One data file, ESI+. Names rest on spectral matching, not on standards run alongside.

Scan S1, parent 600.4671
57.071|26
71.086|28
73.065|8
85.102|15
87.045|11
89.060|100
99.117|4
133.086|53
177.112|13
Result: [M+NH4]+ of Polidocanol (C30H62O10); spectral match. CCCCCCCCCCCCOCCOCCOCCOCCOCCOCCOCCOCCOCCO Branching and double-bond position are not determined by this spectrum. Class: Organooxygen compounds. Eluted at 5.8 min.
Peak formulas, by exact mass: 57.071 = C4H9+; 71.086 = C5H11+; 73.065 = C4H9O+; 85.102 = C6H13+; 87.045 = C4H7O2+; 89.060 = C4H9O2+; 99.117 = C7H15+; 133.086 = C6H13O3+; 177.112 = C8H17O4+

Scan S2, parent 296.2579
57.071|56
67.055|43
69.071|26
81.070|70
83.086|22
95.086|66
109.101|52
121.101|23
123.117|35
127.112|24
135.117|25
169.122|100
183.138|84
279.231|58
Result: The ion is C18H34NO2+. Eluted at 5.8 min.
Peak formulas, by exact mass: 57.071 = C4H9+; 67.055 = C5H7+; 69.071 = C5H9+; 81.070 = C6H9+; 83.086 = C6H11+; 95.086 = C7H11+; 109.101 = C8H13+ (C10H21NO2 lost); 121.101 = C9H13+ (C9H21NO2 lost); 123.117 = C9H15+ (C9H19NO2 lost); 127.112 = C8H15O+ (C10H19NO lost); 135.117 = C10H15+ (C8H19NO2 lost); 169.122 = C10H17O2+ (C8H17N lost); 183.138 = C11H19O2+ (C7H15N lost); 279.231 = C18H31O2+ (NH3 lost)

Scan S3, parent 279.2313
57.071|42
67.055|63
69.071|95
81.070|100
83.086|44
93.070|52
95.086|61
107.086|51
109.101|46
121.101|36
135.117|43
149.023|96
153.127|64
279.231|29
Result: The ion is C18H31O2+. Likely class: Fatty Acyls. Eluted at 5.9 min.
Peak formulas, by exact mass: 57.071 = C4H9+; 67.055 = C5H7+; 69.071 = C5H9+; 81.070 = C6H9+ (C12H22O2 lost); 83.086 = C6H11+ (C12H20O2 lost); 93.070 = C7H9+ (C11H22O2 lost); 95.086 = C7H11+ (C11H20O2 lost); 107.086 = C8H11+ (C10H20O2 lost); 109.101 = C8H13+ (C10H18O2 lost); 121.101 = C9H13+ (C9H18O2 lost); 135.117 = C10H15+ (C8H16O2 lost); 153.127 = C10H17O+ (C8H14O lost); 279.231 = precursor

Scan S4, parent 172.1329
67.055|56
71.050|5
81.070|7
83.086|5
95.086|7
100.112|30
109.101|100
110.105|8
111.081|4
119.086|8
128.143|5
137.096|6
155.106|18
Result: The ion is C9H18NO2+. Eluted at 5.9 min.
Peak formulas, by exact mass: 67.055 = C5H7+ (C4H11NO2 lost); 71.050 = C4H7O+ (C5H11NO lost); 81.070 = C6H9+ (C3H9NO2 lost); 83.086 = C6H11+ (C3H7NO2 lost); 95.086 = C7H11+ (C2H7NO2 lost); 109.101 = C8H13+ (CH5NO2 lost); 111.081 = C7H11O+ (C2H7NO lost); 119.086 = C9H11+ (2 H2O + NH3 lost); 137.096 = C9H13O+ (H2O + NH3 lost); 155.106 = C9H15O2+ (NH3 lost)

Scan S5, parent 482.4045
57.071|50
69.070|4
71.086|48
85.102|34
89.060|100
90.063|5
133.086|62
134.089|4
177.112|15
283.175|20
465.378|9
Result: C25H56NO7+; most likely C25H52O7 as [M+NH4]+. No structure assigned. Likely class: Organooxygen compounds. Eluted at 6.0 min.
Chance of each structure for C25H52O7 [M+NH4]+: CCCCCCCCCCCCCOCCOCCOCCOCCOCCOCCO (0.30); CC(C)CCCCCCCCCCOCCOCCOCCOCCOCCOCCO (0.11); something else (0.59)
Peak formulas, by exact mass: 57.071 = C4H9+; 69.070 = C5H9+; 71.086 = C5H11+; 85.102 = C6H13+; 283.175 = C12H27O7+ (C13H29N lost); 465.378 = C25H53O7+ (NH3 lost)

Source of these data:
Source: Homo sapiens
Instrument: Q Exactive
Study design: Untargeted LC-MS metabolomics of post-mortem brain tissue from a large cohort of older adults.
Sample metadata: material: brain tissue
Title: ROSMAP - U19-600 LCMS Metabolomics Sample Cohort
Tags: brain
